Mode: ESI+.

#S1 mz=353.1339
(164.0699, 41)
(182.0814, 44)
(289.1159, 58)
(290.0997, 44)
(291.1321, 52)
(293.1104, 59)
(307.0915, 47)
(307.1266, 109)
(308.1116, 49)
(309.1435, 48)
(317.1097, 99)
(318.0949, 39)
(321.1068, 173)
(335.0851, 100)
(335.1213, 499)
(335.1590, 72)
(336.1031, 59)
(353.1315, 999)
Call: Best formula C16H20N2O7 as [M+H]+; not identified further. Elutes at 1.8 min.
Peaks:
  164.0699 C9H10NO2+
  289.1159 C15H17N2O4+ loss of CH2O2 + H2O
  290.0997 C15H16NO5+ loss of CH5NO2
  291.1321 C15H19N2O4+ loss of CH2O3
  307.0915 C14H15N2O6+ loss of C2H6O
  307.1266 C15H19N2O5+ loss of CH2O2
  308.1116 C15H18NO6+ loss of CH3NO
  309.1435 C15H21N2O5+ loss of CO2
  318.0949 C16H16NO6+ loss of H2O + NH3
  321.1068 C15H17N2O6+ loss of CH4O
  335.1213 C16H19N2O6+ loss of H2O
  353.1315 C16H21N2O7+ precursor

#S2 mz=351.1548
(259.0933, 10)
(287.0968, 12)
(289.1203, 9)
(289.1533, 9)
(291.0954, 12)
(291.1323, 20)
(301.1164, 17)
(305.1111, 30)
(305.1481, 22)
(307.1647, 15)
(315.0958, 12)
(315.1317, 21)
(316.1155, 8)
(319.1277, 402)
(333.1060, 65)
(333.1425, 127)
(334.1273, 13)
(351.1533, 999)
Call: Ion formula probably C17H23N2O6+. Confidence 0.75. Elutes at 2.5 min.
Peaks:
  291.1323 C15H19N2O4+ loss of C2H4O2
  301.1164 C16H17N2O4+ loss of CH6O2
  305.1111 C15H17N2O5+ loss of C2H6O
  305.1481 C16H21N2O4+ loss of CH2O2
  315.1317 C17H19N2O4+ loss of 2 H2O
  319.1277 C16H19N2O5+ loss of CH4O
  333.1425 C17H21N2O5+ loss of H2O
  351.1533 C17H23N2O6+ precursor

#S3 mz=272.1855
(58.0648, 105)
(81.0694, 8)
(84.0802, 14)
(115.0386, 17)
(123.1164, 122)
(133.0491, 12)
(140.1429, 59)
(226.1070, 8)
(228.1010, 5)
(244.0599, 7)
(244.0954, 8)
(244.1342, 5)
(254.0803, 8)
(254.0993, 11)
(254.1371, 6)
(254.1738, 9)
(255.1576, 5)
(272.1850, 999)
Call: C14H26NO4+; most likely C14H25NO4 as [M+H]+. No structure assigned. Confidence 0.95. Elutes at 3.0 min.
Peaks:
  58.0648 C3H8N+
  81.0694 C6H9+
  84.0802 C5H10N+
  115.0386 C5H7O3+
  123.1164 C9H15+
  133.0491 C5H9O4+
  140.1429 C9H18N+
  254.1738 C14H24NO3+ loss of H2O
  255.1576 C14H23O4+ loss of NH3
  272.1850 C14H26NO4+ precursor
Candidates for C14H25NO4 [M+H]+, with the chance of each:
  0.25 COC(=O)CCC(=O)OC1CC(C)(C)NC(C)(C)C1
  0.23 CC1(C)CC(OC(=O)CCCC(=O)O)CC(C)(C)N1
  0.04 CC(CC(=O)OC1CC(C)(C)NC(C)(C)C1)C(=O)O
  0.48 other

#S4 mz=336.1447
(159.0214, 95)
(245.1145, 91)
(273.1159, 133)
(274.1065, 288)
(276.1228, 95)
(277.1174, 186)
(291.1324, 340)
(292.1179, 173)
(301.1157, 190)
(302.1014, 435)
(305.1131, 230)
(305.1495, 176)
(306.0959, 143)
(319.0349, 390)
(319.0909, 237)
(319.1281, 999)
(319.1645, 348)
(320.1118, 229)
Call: No confident match or formula. Elutes at 3.2 min.

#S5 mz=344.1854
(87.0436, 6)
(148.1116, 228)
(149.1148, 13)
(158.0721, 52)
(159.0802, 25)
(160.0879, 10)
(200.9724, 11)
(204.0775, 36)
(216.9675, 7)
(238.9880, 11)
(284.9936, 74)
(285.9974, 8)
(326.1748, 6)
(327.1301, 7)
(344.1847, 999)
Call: No annotation. Elutes at 3.6 min.

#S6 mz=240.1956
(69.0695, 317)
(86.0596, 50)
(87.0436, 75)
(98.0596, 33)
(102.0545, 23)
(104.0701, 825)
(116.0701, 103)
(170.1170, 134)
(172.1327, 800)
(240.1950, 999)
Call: C14H26NO2+; most likely C14H25NO2 as [M+H]+. No structure assigned. Confidence 0.85. Elutes at 4.2 min.
Peaks:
  69.0695 C5H9+
  86.0596 C4H8NO+
  87.0436 C4H7O2+
  98.0596 C5H8NO+
  104.0701 C4H10NO2+
  116.0701 C5H10NO2+
  170.1170 C9H16NO2+ loss of C5H10
  172.1327 C9H18NO2+ loss of C5H8
  240.1950 C14H26NO2+ precursor
Candidates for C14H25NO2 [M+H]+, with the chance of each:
  0.11 CC(C)=CCN(CC=C(C)C)CCCC(=O)O (in silico)
  0.89 other

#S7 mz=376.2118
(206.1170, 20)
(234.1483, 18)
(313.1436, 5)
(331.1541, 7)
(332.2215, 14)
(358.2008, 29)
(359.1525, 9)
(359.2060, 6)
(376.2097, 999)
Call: C21H30NO5+; most likely C21H29NO5 as [M+H]+. No structure assigned. Confidence 0.77. Elutes at 4.3 min.
Peaks:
  206.1170 C12H16NO2+
  234.1483 C14H20NO2+
  332.2215 C20H30NO3+ loss of CO2
  358.2008 C21H28NO4+ loss of H2O
  376.2097 C21H30NO5+ precursor
Candidates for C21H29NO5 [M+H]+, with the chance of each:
  0.46 CCC1C2C(CCCN3C(C4CCC(=O)O4)CCC23)OC12C=C(C)C(=O)O2
  0.54 other

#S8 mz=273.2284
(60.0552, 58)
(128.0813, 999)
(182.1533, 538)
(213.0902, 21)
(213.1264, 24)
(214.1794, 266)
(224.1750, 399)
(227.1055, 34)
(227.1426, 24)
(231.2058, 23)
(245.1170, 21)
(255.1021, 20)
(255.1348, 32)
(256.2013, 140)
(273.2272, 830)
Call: C13H29N4O2+; most likely C13H28N4O2 as [M+H]+. No structure assigned. Confidence 0.92. Elutes at 4.6 min.
Peaks:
  128.0813 C5H10N3O+
  182.1533 C11H20NO+ loss of C2H9N3O
  214.1794 C12H24NO2+ loss of CH5N3
  224.1750 C12H22N3O+ loss of CH7NO
  256.2013 C13H26N3O2+ loss of NH3
  273.2272 C13H29N4O2+ precursor
Candidates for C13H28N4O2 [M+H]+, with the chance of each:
  0.21 3-carbamimidamido-N-(2-methoxyheptyl)-2-methylpropanamide, CCCCCC(CNC(=O)C(C)CNC(=N)N)OC
  0.17 CCCCCC(CNC(=O)C(C)CNC=NN)OC
  0.62 other

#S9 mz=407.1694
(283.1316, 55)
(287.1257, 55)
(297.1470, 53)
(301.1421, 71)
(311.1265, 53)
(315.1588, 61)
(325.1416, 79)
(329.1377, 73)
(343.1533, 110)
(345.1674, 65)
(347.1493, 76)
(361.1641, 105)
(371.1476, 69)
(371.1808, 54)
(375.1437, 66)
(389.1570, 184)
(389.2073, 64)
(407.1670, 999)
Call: C21H27O8+; most likely C21H26O8 as [M+H]+. No structure assigned. Confidence 0.76. Elutes at 5.1 min.
Peaks:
  283.1316 C18H19O3+
  287.1257 C17H19O4+
  297.1470 C19H21O3+
  301.1421 C18H21O4+
  311.1265 C19H19O4+ loss of C2H8O4
  315.1588 C19H23O4+ loss of C2H4O4
  325.1416 C20H21O4+ loss of CH6O4
  329.1377 C19H21O5+ loss of C2H6O3
  343.1533 C20H23O5+ loss of CH2O2 + H2O
  345.1674 C20H25O5+ loss of CH2O3
  361.1641 C20H25O6+ loss of CH2O2
  371.1476 C21H23O6+ loss of 2 H2O
  389.1570 C21H25O7+ loss of H2O
  407.1670 C21H27O8+ precursor

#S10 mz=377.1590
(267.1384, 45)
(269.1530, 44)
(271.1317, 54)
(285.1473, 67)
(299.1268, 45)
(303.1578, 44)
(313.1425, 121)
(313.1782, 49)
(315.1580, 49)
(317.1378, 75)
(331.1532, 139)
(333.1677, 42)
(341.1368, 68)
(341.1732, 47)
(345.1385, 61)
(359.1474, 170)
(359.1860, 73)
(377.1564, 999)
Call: Composition C20H25O7+; not identified further. Confidence 0.99. Elutes at 5.2 min.
Peaks:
  269.1530 C18H21O2+
  271.1317 C17H19O3+
  285.1473 C18H21O3+ loss of C2H4O4
  299.1268 C18H19O4+ loss of C2H6O3
  303.1578 C18H23O4+ loss of C2H2O3
  313.1425 C19H21O4+ loss of CH2O2 + H2O
  315.1580 C19H23O4+ loss of CH2O3
  317.1378 C18H21O5+ loss of C2H4O2
  331.1532 C19H23O5+ loss of CH2O2
  333.1677 C19H25O5+ loss of CO2
  341.1368 C20H21O5+ loss of 2 H2O
  359.1474 C20H23O6+ loss of H2O
  377.1564 C20H25O7+ precursor

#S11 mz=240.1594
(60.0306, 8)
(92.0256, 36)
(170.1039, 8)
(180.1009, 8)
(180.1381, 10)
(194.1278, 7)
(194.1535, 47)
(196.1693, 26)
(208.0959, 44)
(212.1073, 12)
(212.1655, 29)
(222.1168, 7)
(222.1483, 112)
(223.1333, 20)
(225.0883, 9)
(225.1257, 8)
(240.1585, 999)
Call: Composition C13H22NO3+; not identified further. Confidence 0.99. Elutes at 5.6 min.
Peaks:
  92.0256 C6H4O+•
  180.1009 C10H14NO2+ loss of C3H8O
  180.1381 C11H18NO+ loss of C2H4O2
  194.1535 C12H20NO+ loss of CH2O2
  196.1693 C12H22NO+ loss of CO2
  222.1483 C13H20NO2+ loss of H2O
  240.1585 C13H22NO3+ precursor
Candidates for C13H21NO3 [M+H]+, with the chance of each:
  0.13 isoetharine, CCC(NC(C)C)C(O)c1ccc(O)c(O)c1
  0.87 other

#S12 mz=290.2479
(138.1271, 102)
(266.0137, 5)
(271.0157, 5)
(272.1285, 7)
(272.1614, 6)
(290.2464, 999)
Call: Composition C19H32NO+; not identified further. Confidence 0.96. Elutes at 6.0 min.
Peaks:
  138.1271 C9H16N+
  290.2464 C19H32NO+ precursor

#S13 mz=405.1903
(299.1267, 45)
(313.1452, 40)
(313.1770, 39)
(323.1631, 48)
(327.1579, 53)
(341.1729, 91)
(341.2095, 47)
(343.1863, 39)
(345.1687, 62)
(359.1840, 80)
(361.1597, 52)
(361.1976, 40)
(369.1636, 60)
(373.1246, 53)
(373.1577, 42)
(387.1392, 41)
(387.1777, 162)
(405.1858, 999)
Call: Unassigned. Elutes at 6.1 min.

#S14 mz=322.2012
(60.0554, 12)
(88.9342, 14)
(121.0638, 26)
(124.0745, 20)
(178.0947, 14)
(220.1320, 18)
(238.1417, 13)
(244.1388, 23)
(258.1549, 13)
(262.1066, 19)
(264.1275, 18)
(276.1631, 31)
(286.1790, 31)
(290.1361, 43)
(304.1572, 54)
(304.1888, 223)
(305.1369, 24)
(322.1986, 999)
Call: Composition C18H28NO4+; not identified further. Another ion of the same compound would help confirm this. Confidence 0.95. Elutes at 6.3 min.
Peaks:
  121.0638 C8H9O+
  124.0745 C7H10NO+
  220.1320 C13H18NO2+
  238.1417 C13H20NO3+ loss of C5H8O
  286.1790 C18H24NO2+ loss of 2 H2O
  304.1888 C18H26NO3+ loss of H2O
  322.1986 C18H28NO4+ precursor

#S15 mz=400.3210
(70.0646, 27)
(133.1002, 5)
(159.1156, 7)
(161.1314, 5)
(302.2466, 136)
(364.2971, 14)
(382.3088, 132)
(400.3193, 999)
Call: Composition C26H42NO2+; not identified further. Confidence 0.99. Elutes at 6.4 min.
Peaks:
  70.0646 C4H8N+
  159.1156 C12H15+
  302.2466 C20H32NO+ loss of C6H10O
  364.2971 C26H38N+ loss of 2 H2O
  382.3088 C26H40NO+ loss of H2O
  400.3193 C26H42NO2+ precursor

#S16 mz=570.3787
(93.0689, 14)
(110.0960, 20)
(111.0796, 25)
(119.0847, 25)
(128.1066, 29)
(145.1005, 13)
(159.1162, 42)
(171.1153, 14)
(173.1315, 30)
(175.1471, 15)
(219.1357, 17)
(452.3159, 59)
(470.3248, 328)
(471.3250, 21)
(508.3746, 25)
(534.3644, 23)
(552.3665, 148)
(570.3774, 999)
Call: Composition C34H52NO6+; not identified further. Confidence 0.93. Elutes at 6.4 min.
Peaks:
  93.0689 C7H9+
  110.0960 C7H12N+
  111.0796 C7H11O+
  119.0847 C9H11+
  128.1066 C7H14NO+
  159.1162 C12H15+
  171.1153 C13H15+
  173.1315 C13H17+
  175.1471 C13H19+
  470.3248 C29H44NO4+
  471.3250 C33H43O2+ loss of CH9NO4
  508.3746 C33H50NO3+ loss of CH2O3
  552.3665 C34H50NO5+ loss of H2O
  570.3774 C34H52NO6+ precursor

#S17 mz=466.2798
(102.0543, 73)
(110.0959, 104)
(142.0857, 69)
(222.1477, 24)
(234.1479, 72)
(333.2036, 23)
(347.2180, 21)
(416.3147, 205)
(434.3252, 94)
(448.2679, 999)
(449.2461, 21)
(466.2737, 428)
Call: Ion formula probably C25H40NO7+. Confidence 0.70. Elutes at 6.6 min.
Peaks:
  102.0543 C4H8NO2+
  110.0959 C7H12N+
  142.0857 C7H12NO2+
  234.1479 C14H20NO2+
  448.2679 C25H38NO6+ loss of H2O
  466.2737 C25H40NO7+ precursor

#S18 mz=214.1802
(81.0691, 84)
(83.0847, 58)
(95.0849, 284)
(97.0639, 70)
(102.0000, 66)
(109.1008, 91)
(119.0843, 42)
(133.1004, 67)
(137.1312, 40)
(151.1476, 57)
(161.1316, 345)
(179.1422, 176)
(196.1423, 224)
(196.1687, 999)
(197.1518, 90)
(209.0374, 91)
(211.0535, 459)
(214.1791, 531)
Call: Composition C12H24NO2+; not identified further. Confidence 0.99. Elutes at 7.5 min.
Peaks:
  81.0691 C6H9+
  83.0847 C6H11+
  95.0849 C7H11+
  97.0639 C6H9O+
  109.1008 C8H13+
  119.0843 C9H11+ loss of C3H13NO2
  133.1004 C10H13+ loss of C2H11NO2
  137.1312 C10H17+ loss of C2H7NO2
  151.1476 C11H19+ loss of CH5NO2
  161.1316 C12H17+ loss of 2 H2O + NH3
  179.1422 C12H19O+ loss of H2O + NH3
  196.1687 C12H22NO+ loss of H2O
  197.1518 C12H21O2+ loss of NH3
  214.1791 C12H24NO2+ precursor
Candidates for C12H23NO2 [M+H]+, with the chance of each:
  0.36 12-aminododec-5-enoic acid, NCCCCCCC=CCCCC(=O)O
  0.64 other

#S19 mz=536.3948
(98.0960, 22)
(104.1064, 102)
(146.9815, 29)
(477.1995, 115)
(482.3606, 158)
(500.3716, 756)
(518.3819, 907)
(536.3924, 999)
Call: Composition C31H54NO6+; not identified further. Confidence 0.99. Elutes at 8.3 min.
Peaks:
  104.1064 C5H14NO+
  482.3606 C31H48NO3+ loss of 3 H2O
  500.3716 C31H50NO4+ loss of 2 H2O
  518.3819 C31H52NO5+ loss of H2O
  536.3924 C31H54NO6+ precursor

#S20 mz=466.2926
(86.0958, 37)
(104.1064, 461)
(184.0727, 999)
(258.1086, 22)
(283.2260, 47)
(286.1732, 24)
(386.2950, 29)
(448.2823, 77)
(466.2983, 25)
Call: LPC 14:1, C22H44NO7P, [M+H]+; lysophosphatidylcholine by its class-specific fragments. The chain is known only by its carbons and double bonds. Elutes at 8.4 min.
Peaks:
  104.1064 C5H14NO+
  184.0727 C5H15NO4P+
  283.2260 C17H31O3+

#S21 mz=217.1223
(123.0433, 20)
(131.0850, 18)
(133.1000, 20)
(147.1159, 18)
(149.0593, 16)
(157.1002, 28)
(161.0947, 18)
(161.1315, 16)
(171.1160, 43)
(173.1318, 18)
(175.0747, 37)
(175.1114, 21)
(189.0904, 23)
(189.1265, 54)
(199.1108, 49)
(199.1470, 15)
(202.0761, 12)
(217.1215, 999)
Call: Composition C14H17O2+; not identified further. Confidence 0.99. Elutes at 8.4 min.
Peaks:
  123.0433 C7H7O2+ loss of C7H10
  131.0850 C10H11+ loss of C4H6O2
  133.1000 C10H13+ loss of C4H4O2
  147.1159 C11H15+ loss of C3H2O2
  149.0593 C9H9O2+ loss of C5H8
  157.1002 C12H13+ loss of C2H4O2
  161.0947 C11H13O+ loss of C3H4O
  161.1315 C12H17+ loss of C2O2
  171.1160 C13H15+ loss of CH2O2
  173.1318 C13H17+ loss of CO2
  175.0747 C11H11O2+ loss of C3H6
  175.1114 C12H15O+ loss of C2H2O
  189.0904 C12H13O2+ loss of C2H4
  189.1265 C13H17O+ loss of CO
  199.1108 C14H15O+ loss of H2O
  217.1215 C14H17O2+ precursor

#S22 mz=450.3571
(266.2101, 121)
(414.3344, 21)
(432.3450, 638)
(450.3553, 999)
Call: Composition C27H48NO4+; not identified further. Confidence 1.00. Elutes at 9.0 min.
Peaks:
  266.2101 C16H28NO2+
  432.3450 C27H46NO3+ loss of H2O
  450.3553 C27H48NO4+ precursor

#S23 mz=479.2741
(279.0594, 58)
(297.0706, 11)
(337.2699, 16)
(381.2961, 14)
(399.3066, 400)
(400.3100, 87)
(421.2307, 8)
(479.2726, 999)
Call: C21H45NaO8P+; most likely C21H45O8P as [M+Na]+. No structure assigned. Likely class: Organic phosphoric acids and derivatives. Confidence 0.94. Elutes at 9.6 min.
Peaks:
  279.0594 C8H17NaO7P+
  337.2699 C19H38NaO3+
  399.3066 C21H44NaO5+ loss of HPO3
  479.2726 C21H45NaO8P+ precursor
Candidates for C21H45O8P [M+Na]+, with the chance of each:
  0.45 CCCCCCCCCCCCCOCCOCCOCCOCCOP(=O)(O)O
  0.06 CC(C)CCCCCCCCCCOCCOCCOCCOCCOP(=O)(O)O (in silico)
  0.49 other

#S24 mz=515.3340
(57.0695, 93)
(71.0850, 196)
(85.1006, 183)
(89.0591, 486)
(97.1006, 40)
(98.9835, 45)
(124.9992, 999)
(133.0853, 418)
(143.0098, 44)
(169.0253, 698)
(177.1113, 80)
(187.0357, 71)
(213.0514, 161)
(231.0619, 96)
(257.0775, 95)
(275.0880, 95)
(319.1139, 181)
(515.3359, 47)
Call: C24H52O9P+; most likely C24H51O9P as [M+H]+. No structure assigned. Likely class: Organic phosphoric acids and derivatives. Confidence 0.98. Elutes at 10.5 min.
Peaks:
  57.0695 C4H9+
  71.0850 C5H11+
  85.1006 C6H13+
  89.0591 C4H9O2+
  97.1006 C7H13+
  98.9835 H4O4P+
  124.9992 C2H6O4P+
  133.0853 C6H13O3+
  143.0098 C2H8O5P+
  169.0253 C4H10O5P+
  177.1113 C8H17O4+
  187.0357 C4H12O6P+
  213.0514 C6H14O6P+
  231.0619 C6H16O7P+
  257.0775 C8H18O7P+
  275.0880 C8H20O8P+
  319.1139 C10H24O9P+
  515.3359 C24H52O9P+ precursor
Candidates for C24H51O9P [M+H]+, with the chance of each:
  0.22 CCCCCCCCCCCCCCOCCOCCOCCOCCOCCOP(=O)(O)O (in silico)
  0.78 other

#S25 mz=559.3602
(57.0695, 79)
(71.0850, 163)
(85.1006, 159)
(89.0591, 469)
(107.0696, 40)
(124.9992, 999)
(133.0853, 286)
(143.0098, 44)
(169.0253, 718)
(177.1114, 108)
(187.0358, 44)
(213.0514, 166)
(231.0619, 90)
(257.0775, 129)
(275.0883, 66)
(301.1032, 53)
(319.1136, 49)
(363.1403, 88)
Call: C26H56O10P+; most likely C26H55O10P as [M+H]+. No structure assigned. Likely class: Organic phosphoric acids and derivatives. Confidence 0.98. Elutes at 10.6 min.
Peaks:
  57.0695 C4H9+
  71.0850 C5H11+
  85.1006 C6H13+
  89.0591 C4H9O2+
  124.9992 C2H6O4P+
  133.0853 C6H13O3+
  143.0098 C2H8O5P+
  169.0253 C4H10O5P+
  177.1114 C8H17O4+
  187.0358 C4H12O6P+
  213.0514 C6H14O6P+
  231.0619 C6H16O7P+
  257.0775 C8H18O7P+
  275.0883 C8H20O8P+
  301.1032 C10H22O8P+
  319.1136 C10H24O9P+
  363.1403 C12H28O10P+
Candidates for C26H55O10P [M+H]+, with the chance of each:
  0.49 CCCCCCCCCCCCCCOCCOCCOCCOCCOCCOCCOP(=O)(O)O
  0.51 other

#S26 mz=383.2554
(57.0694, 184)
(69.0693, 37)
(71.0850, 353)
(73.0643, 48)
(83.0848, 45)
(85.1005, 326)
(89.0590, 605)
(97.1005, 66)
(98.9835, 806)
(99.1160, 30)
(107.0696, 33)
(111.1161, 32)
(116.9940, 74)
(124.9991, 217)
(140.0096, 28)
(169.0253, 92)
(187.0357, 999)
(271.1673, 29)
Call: C18H40O6P+; most likely C18H39O6P as [M+H]+. No structure assigned. Likely class: Organic phosphoric acids and derivatives. Confidence 0.99. Elutes at 10.6 min.
Peaks:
  57.0694 C4H9+
  71.0850 C5H11+
  73.0643 C4H9O+
  83.0848 C6H11+
  85.1005 C6H13+
  89.0590 C4H9O2+
  97.1005 C7H13+
  98.9835 H4O4P+
  124.9991 C2H6O4P+
  169.0253 C4H10O5P+
  187.0357 C4H12O6P+
Candidates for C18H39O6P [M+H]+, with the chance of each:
  0.32 2-(2-tetradecoxyethoxy)ethyl dihydrogen phosphate, CCCCCCCCCCCCCCOCCOCCOP(=O)(O)O
  0.68 other

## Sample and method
Source given for the study: environmental samples
MS platform: LTQ Orbitrap Elite
Study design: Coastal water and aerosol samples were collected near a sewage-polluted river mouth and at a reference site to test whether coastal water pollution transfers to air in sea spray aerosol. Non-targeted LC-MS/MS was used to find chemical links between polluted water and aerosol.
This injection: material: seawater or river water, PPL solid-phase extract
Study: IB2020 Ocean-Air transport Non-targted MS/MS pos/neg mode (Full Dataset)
